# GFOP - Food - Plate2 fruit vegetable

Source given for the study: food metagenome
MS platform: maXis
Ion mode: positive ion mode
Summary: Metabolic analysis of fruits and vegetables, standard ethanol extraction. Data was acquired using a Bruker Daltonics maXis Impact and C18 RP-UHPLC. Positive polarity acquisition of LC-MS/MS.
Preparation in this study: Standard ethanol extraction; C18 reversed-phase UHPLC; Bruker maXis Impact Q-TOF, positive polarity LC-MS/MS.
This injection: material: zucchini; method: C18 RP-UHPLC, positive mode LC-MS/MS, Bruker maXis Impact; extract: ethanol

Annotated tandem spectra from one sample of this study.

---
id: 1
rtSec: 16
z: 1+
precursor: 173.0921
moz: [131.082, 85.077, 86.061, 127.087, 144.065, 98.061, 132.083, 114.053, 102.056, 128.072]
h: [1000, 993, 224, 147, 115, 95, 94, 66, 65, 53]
label: ["C5H11N2O2+ (loss of C2H2O)", "C4H9N2+ (loss of C3H4O3)", "C4H8NO+ (loss of C3H5NO2)", "C6H11N2O+ (loss of CH2O2)", "C6H10NO3+ (loss of CH3N)", "C5H8NO+ (loss of C2H5NO2)", null, null, "C4H8NO2+ (loss of C3H5NO)", null]
Annotation: C7H13N2O3+; most likely C7H12N2O3 as [M+H]+. No structure assigned. Class: Carboxylic acids and derivatives. Confidence 0.85.
Ranked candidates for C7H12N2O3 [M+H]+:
  CC(=O)NC1(C(=O)O)CCNC1 (in silico), p=0.12
  other, p=0.88

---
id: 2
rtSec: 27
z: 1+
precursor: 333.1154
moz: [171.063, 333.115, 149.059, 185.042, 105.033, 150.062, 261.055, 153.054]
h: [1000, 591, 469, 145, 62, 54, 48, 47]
label: ["C6H12NaO4+", "precursor", "C9H9O2+", "C6H10NaO5+", "C7H5O+", null, null, "C8H9O3+"]
Annotation: C12H22NaO9+; most likely C12H22O9 as [M+Na]+. No structure assigned. Confidence 0.96.

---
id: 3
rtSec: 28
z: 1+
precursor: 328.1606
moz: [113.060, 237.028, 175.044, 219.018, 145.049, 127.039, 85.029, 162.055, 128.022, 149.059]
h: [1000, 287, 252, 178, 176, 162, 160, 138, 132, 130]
label: ["C6H9O2+", null, null, null, "C6H9O4+", "C6H7O3+", "C4H5O2+", "C9H8NO2+", null, "C9H9O2+"]
Annotation: C12H26NO9+; most likely C12H22O9 as [M+NH4]+. No structure assigned. Confidence 0.94.
